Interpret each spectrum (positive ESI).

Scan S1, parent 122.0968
moz: 77.039 height: 2.7 ann: C6H5+ / moz: 79.055 height: 14.2 ann: C6H7+ / moz: 81.071 height: 2.3 / moz: 83.062 height: 2.3 / moz: 94.065 height: 1.9 ann: C6H8N+ / moz: 106.066 height: 20.3 ann: C7H8N+ / moz: 107.073 height: 18.1 ann: C7H9N+• / moz: 108.077 height: 2.8 / moz: 120.081 height: 9.0 / moz: 122.097 height: 100.0 ann: C8H12N+ precursor
Identity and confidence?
C8H12N+; most likely C8H11N as [M+H]+. No structure assigned. Elutes at 788 s.
Structure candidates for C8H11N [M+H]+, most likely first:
- 21% 2,4,6-Trimethylpyridine, Cc1cc(C)nc(C)c1
- 4% 3,5-Xylidine, Cc1cc(C)cc(N)c1
- 3% 2,3-Xylidine, Cc1cccc(N)c1C
- 3% 2,4-Dimethylaniline, Cc1ccc(N)c(C)c1
- 69% not listed

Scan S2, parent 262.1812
moz: 107.050 height: 11.2 ann: C7H7O+ / moz: 147.081 height: 13.8 ann: C10H11O+ / moz: 149.062 height: 12.5 / moz: 161.097 height: 22.0 ann: C11H13O+ / moz: 164.107 height: 16.0 ann: C10H14NO+ / moz: 179.104 height: 10.7 / moz: 189.092 height: 28.3 ann: C12H13O2+ / moz: 220.168 height: 13.6 ann: C14H22NO+ / moz: 245.153 height: 11.9 ann: C16H21O2+ / moz: 262.180 height: 100.0 ann: C16H24NO2+ precursor
What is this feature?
The ion is C16H24NO2+. Elutes at 789 s.

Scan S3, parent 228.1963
moz: 67.055 height: 23.2 ann: C5H7+ / moz: 81.070 height: 54.0 ann: C6H9+ / moz: 83.086 height: 8.4 ann: C6H11+ / moz: 93.070 height: 8.7 ann: C7H9+ / moz: 95.086 height: 100.0 ann: C7H11+ / moz: 96.088 height: 15.6 / moz: 109.102 height: 34.6 ann: C8H13+ / moz: 110.106 height: 8.3 / moz: 133.100 height: 7.6 ann: C10H13+ / moz: 149.014 height: 8.2
Annotation?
The ion is C13H26NO2+. Elutes at 331 s.

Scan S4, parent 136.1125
moz: 79.055 height: 6.5 ann: C6H7+ / moz: 106.067 height: 9.1 / moz: 107.071 height: 5.7 / moz: 120.081 height: 38.6 ann: C8H10N+ / moz: 121.090 height: 100.0 ann: C8H11N+• / moz: 122.093 height: 12.1 / moz: 134.101 height: 6.2 / moz: 136.112 height: 69.1 ann: C9H14N+ precursor
Best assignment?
The ion is C9H14N+. Likely class: Pyridines and derivatives. Elutes at 787 s.

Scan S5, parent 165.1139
moz: 83.061 height: 49.9 ann: C4H7N2+ / moz: 107.059 height: 18.6 / moz: 121.089 height: 29.1 / moz: 124.087 height: 100.0 ann: C6H10N3+ / moz: 134.097 height: 22.5 / moz: 135.104 height: 24.4 / moz: 136.110 height: 13.1 / moz: 148.086 height: 43.7 ann: C8H10N3+ / moz: 149.091 height: 11.6 / moz: 149.120 height: 15.4
Which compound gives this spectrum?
The ion is C8H13N4+. Elutes at 789 s.

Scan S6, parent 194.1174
moz: 105.070 height: 6.7 ann: C8H9+ / moz: 107.028 height: 3.5 / moz: 107.050 height: 91.2 ann: C7H7O+ / moz: 108.052 height: 4.8 / moz: 133.062 height: 4.4 / moz: 135.044 height: 100.0 ann: C8H7O2+ / moz: 136.046 height: 11.6 / moz: 194.120 height: 7.2 ann: C11H16NO2+ precursor
Annotation?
The ion is C11H16NO2+. Elutes at 14 s.
Structure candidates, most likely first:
- 14% (4-carboxyphenyl)methyl-trimethylazanium, C[N+](C)(C)Cc1ccc(C(=O)O)cc1 as [M]+
- 3% 2-phenyl-2-(trimethylazaniumyl)acetate, C[N+](C)(C)C(C(=O)[O-])c1ccccc1 as [M+H]+
- 3% C[N+](C)(C)CC(=O)c1ccc(O)cc1 as [M]+ (in silico)
- 80% not listed

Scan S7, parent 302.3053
moz: 88.076 height: 7.4 / moz: 106.086 height: 10.6 / moz: 131.001 height: 10.6 / moz: 193.021 height: 5.4 / moz: 284.296 height: 6.9 ann: C18H38NO+ / moz: 285.299 height: 8.6 / moz: 302.306 height: 100.0 ann: C18H40NO2+ precursor
What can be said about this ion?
The ion is C18H40NO2+. Elutes at 384 s.

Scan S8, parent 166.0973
moz: 83.062 height: 20.3 / moz: 108.066 height: 3.9 / moz: 124.087 height: 100.0 ann: C6H10N3+ / moz: 125.089 height: 8.2 / moz: 148.086 height: 13.6 ann: C8H10N3+ / moz: 164.146 height: 3.5
Annotation?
C8H12N3O+; most likely C8H11N3O as [M+H]+. No structure assigned. Elutes at 787 s.

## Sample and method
MS platform: maXis
Run type: blank
Method: C18 reverse phase, positive ESI, Bruker maXis Impact HD
Study: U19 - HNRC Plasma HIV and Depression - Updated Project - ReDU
